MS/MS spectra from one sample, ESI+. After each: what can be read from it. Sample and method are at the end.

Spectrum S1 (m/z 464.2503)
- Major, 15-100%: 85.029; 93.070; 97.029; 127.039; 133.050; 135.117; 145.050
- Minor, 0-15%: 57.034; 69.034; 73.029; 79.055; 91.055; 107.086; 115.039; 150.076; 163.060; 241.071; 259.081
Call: CC1(C)C2CC=C(COC3OC(COC4OCC(O)(CO)C4O)C(O)C(O)C3O)C1C2 or a close isomer (C21H34O10, [M+NH4]+). Class: Prenol lipids. Elutes at 5.2 min.
Candidates for C21H34O10 [M+NH4]+, with the chance of each: CC1(C)C2CC=C(COC3OC(COC4OC(CO)C(O)C4O)C(O)C(O)C3O)C1C2: 0.09; CC1(C)C2CC=C(COC3OC(COC4OCC(O)(CO)C4O)C(O)C(O)C3O)C1C2: 0.09; CC1(C)C2C=C(COC3OC(COC4OCC(O)(CO)C4O)C(O)C(O)C3O)CC1C2: 0.08; CC1(C)C2CC=C(COC3OC(COC4OCC(O)C(O)C4O)C(O)C(O)C3O)C1C2: 0.05; not listed: 0.69
Peaks: 163.060 = C6H11O5+; 150.076 = C5H12NO4+; 145.050 = C6H9O4+; 135.117 = C10H15+; 133.050 = C5H9O4+; 127.039 = C6H7O3+; 115.039 = C5H7O3+; 107.086 = C8H11+; 97.029 = C5H5O2+; 93.070 = C7H9+; 91.055 = C7H7+; 85.029 = C4H5O2+; 79.055 = C6H7+; 73.029 = C3H5O2+; 69.034 = C4H5O+

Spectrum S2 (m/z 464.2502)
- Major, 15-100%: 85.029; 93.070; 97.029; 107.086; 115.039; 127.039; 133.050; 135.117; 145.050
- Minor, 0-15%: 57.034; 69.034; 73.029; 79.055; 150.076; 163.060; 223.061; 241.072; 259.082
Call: CC1(C)C2CC=C(COC3OC(COC4OCC(O)(CO)C4O)C(O)C(O)C3O)C1C2 or a close isomer (C21H34O10, [M+NH4]+). Elutes at 5.2 min.
Candidates for C21H34O10 [M+NH4]+, with the chance of each: CC1(C)C2CC=C(COC3OC(COC4OC(CO)C(O)C4O)C(O)C(O)C3O)C1C2: 0.09; CC1(C)C2CC=C(COC3OC(COC4OCC(O)(CO)C4O)C(O)C(O)C3O)C1C2: 0.09; CC1(C)C2C=C(COC3OC(COC4OCC(O)(CO)C4O)C(O)C(O)C3O)CC1C2: 0.08; CC1(C)C2CC=C(COC3OC(COC4OCC(O)C(O)C4O)C(O)C(O)C3O)C1C2: 0.05; not listed: 0.69
Peaks: 259.082 = C11H15O7+; 163.060 = C6H11O5+; 150.076 = C5H12NO4+; 145.050 = C6H9O4+; 135.117 = C10H15+; 133.050 = C5H9O4+; 127.039 = C6H7O3+; 115.039 = C5H7O3+; 107.086 = C8H11+; 97.029 = C5H5O2+; 93.070 = C7H9+; 85.029 = C4H5O2+; 79.055 = C6H7+; 73.029 = C3H5O2+; 69.034 = C4H5O+; 57.034 = C3H5O+

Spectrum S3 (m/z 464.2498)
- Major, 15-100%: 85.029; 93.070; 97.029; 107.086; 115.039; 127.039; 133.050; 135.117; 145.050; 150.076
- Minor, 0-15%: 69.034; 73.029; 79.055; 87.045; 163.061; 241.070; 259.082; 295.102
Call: [M+NH4]+ of C21H34O10; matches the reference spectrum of CC1(C)C2CC=C(COC3OC(COC4OCC(O)(CO)C4O)C(O)C(O)C3O)C1C2. The spectrum does not separate it from [(1S,5R)-6,6-Dimethylbicyclo[3.1.1]hept-2-en-2-yl]methyl 6-O-alpha-L-arabinopyranosyl-beta-D-glucopyranoside (CC1(C)C2CC=C(COC3OC(COC4OCC(O)C(O)C4O)C(O)C(O)C3O)C1C2). Belongs to Lipids and lipid-like molecules > Prenol lipids. Elutes at 5.3 min.
Peaks: 295.102 = C11H19O9+; 259.082 = C11H15O7+; 241.070 = C11H13O6+; 163.061 = C6H11O5+; 150.076 = C5H12NO4+; 145.050 = C6H9O4+; 135.117 = C10H15+; 133.050 = C5H9O4+; 127.039 = C6H7O3+; 115.039 = C5H7O3+; 107.086 = C8H11+; 97.029 = C5H5O2+; 93.070 = C7H9+; 87.045 = C4H7O2+; 85.029 = C4H5O2+; 79.055 = C6H7+; 69.034 = C4H5O+

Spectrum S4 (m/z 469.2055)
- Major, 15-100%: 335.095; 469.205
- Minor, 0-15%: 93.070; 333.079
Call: C21H34NaO10+; most likely C21H34O10 as [M+Na]+. No structure assigned. Class: Prenol lipids. Elutes at 5.0 min.
Candidates for C21H34O10 [M+Na]+, with the chance of each: CC1(C)C2CC=C(COC3OC(COC4OC(CO)C(O)C4O)C(O)C(O)C3O)C1C2: 0.06; CC1(C)C2C=C(COC3OC(COC4OCC(O)(CO)C4O)C(O)C(O)C3O)CC1C2: 0.04; not listed: 0.90
Peaks: 469.205 = C21H34NaO10+ precursor; 335.095 = C11H20NaO10+; 333.079 = C11H18NaO10+

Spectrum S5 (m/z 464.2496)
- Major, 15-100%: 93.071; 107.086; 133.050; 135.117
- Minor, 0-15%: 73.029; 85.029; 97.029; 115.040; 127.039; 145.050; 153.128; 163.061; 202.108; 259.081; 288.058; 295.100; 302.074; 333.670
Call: CC1(C)C2CC=C(COC3OC(COC4OCC(O)(CO)C4O)C(O)C(O)C3O)C1C2 or a close isomer (C21H34O10, [M+NH4]+). Elutes at 5.0 min.
Candidates for C21H34O10 [M+NH4]+, with the chance of each: CC1(C)C2CC=C(COC3OC(COC4OC(CO)C(O)C4O)C(O)C(O)C3O)C1C2: 0.09; CC1(C)C2CC=C(COC3OC(COC4OCC(O)(CO)C4O)C(O)C(O)C3O)C1C2: 0.09; CC1(C)C2C=C(COC3OC(COC4OCC(O)(CO)C4O)C(O)C(O)C3O)CC1C2: 0.08; CC1(C)C2CC=C(COC3OC(COC4OCC(O)C(O)C4O)C(O)C(O)C3O)C1C2: 0.05; not listed: 0.69
Peaks: 163.061 = C6H11O5+; 145.050 = C6H9O4+; 135.117 = C10H15+; 133.050 = C5H9O4+; 127.039 = C6H7O3+; 115.040 = C5H7O3+; 107.086 = C8H11+; 97.029 = C5H5O2+; 93.071 = C7H9+; 85.029 = C4H5O2+; 73.029 = C3H5O2+

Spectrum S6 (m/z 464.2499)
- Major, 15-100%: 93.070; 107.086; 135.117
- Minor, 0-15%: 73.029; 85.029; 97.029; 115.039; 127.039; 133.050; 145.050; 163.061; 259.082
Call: [M+NH4]+ of C21H34O10. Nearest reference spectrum [(1S,5R)-6,6-Dimethylbicyclo[3.1.1]hept-2-en-2-yl]methyl 6-O-alpha-L-arabinopyranosyl-beta-D-glucopyranoside, CC1(C)C2CC=C(COC3OC(COC4OCC(O)C(O)C4O)C(O)C(O)C3O)C1C2; the fit is partial, so an isomer is as likely. The spectrum does not separate it from CC1(C)C2CC=C(COC3OC(COC4OCC(O)(CO)C4O)C(O)C(O)C3O)C1C2. Elutes at 5.0 min.
Peaks: 259.082 = C11H15O7+; 163.061 = C6H11O5+; 145.050 = C6H9O4+; 135.117 = C10H15+; 133.050 = C5H9O4+; 127.039 = C6H7O3+; 115.039 = C5H7O3+; 107.086 = C8H11+; 97.029 = C5H5O2+; 93.070 = C7H9+; 85.029 = C4H5O2+; 73.029 = C3H5O2+

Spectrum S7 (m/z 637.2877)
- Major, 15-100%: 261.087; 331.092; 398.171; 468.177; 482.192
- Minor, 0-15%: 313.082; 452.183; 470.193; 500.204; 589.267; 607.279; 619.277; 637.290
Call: Formula C36H39F3N2O5 ([M+H]+), rings plus double bonds: 17. No structure assigned. Elutes at 4.8 min.
Peaks: 637.290 = C36H40F3N2O5+ precursor; 619.277 = C36H38F3N2O4+ (H2O lost); 589.267 = C35H36F3N2O3+ (CH4O2 lost); 482.192 = C28H27F3NO3+; 468.177 = C27H25F3NO3+; 452.183 = C27H25F3NO2+

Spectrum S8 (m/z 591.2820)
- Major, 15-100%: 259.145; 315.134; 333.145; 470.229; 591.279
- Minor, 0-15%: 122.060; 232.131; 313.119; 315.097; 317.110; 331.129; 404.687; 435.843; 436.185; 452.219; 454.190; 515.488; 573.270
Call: C32H39N4O7+; most likely C32H38N4O7 as [M+H]+. No structure assigned. Elutes at 5.2 min.
Peaks: 591.279 = C32H39N4O7+ precursor; 573.270 = C32H37N4O6+ (H2O lost); 470.229 = C25H32N3O6+; 333.145 = C17H21N2O5+; 317.110 = C11H17N4O7+; 315.134 = C17H19N2O4+; 315.097 = C16H15N2O5+; 313.119 = C17H17N2O4+; 259.145 = C15H19N2O2+; 122.060 = C7H8NO+

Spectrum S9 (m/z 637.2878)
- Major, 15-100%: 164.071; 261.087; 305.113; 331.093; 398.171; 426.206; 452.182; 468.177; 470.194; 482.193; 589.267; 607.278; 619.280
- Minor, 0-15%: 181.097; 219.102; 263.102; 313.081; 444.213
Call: Level 4: C36H39F3N2O5 | [M+H]+. Elutes at 5.0 min.
Peaks: 619.280 = C36H38F3N2O4+ (H2O lost); 607.278 = C35H38F3N2O4+ (CH2O lost); 589.267 = C35H36F3N2O3+ (CH4O2 lost); 482.193 = C28H27F3NO3+; 468.177 = C27H25F3NO3+; 452.182 = C27H25F3NO2+; 263.102 = C13H15N2O4+; 219.102 = C13H15O3+; 181.097 = C9H13N2O2+; 164.071 = C9H10NO2+

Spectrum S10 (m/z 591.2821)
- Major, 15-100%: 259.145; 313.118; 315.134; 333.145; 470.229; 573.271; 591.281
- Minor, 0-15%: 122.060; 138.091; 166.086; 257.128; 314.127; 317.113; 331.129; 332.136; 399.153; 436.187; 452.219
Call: C32H39N4O7+; most likely C32H38N4O7 as [M+H]+. No structure assigned. Elutes at 5.2 min.
Peaks: 591.281 = C32H39N4O7+ precursor; 573.271 = C32H37N4O6+ (H2O lost); 470.229 = C25H32N3O6+; 452.219 = C25H30N3O5+; 436.187 = C24H26N3O5+; 333.145 = C17H21N2O5+; 315.134 = C17H19N2O4+; 313.118 = C17H17N2O4+; 259.145 = C15H19N2O2+; 166.086 = C9H12NO2+; 138.091 = C8H12NO+; 122.060 = C7H8NO+

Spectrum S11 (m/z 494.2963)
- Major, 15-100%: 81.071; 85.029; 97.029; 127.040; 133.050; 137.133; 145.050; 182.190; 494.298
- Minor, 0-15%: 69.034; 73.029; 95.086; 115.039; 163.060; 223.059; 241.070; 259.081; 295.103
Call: C23H44NO10+; most likely C23H40O10 as [M+NH4]+. No structure assigned. Elutes at 5.3 min.
Peaks: 494.298 = C23H44NO10+ precursor; 295.103 = C11H19O9+; 259.081 = C11H15O7+; 241.070 = C11H13O6+; 223.059 = C11H11O5+; 182.190 = C12H24N+; 163.060 = C6H11O5+; 145.050 = C6H9O4+; 137.133 = C10H17+; 133.050 = C5H9O4+; 127.040 = C6H7O3+; 115.039 = C5H7O3+; 97.029 = C5H5O2+; 95.086 = C7H11+; 85.029 = C4H5O2+; 81.071 = C6H9+; 73.029 = C3H5O2+

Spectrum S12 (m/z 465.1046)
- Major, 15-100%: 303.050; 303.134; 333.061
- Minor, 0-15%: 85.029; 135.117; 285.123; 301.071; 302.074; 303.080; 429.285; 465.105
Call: Composition C21H21O12+; not identified further. Elutes at 4.8 min.
Peaks: 465.105 = C21H21O12+ precursor; 333.061 = C16H13O8+; 303.050 = C15H11O7+; 301.071 = C16H13O6+

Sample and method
Organism: Juniperus communis
MS platform: Orbitrap Fusion
Study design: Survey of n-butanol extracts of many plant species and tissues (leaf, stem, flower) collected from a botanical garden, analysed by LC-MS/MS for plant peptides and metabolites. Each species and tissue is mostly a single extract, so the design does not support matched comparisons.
Material: leaf
Setting: botanical garden, adult live plants
Data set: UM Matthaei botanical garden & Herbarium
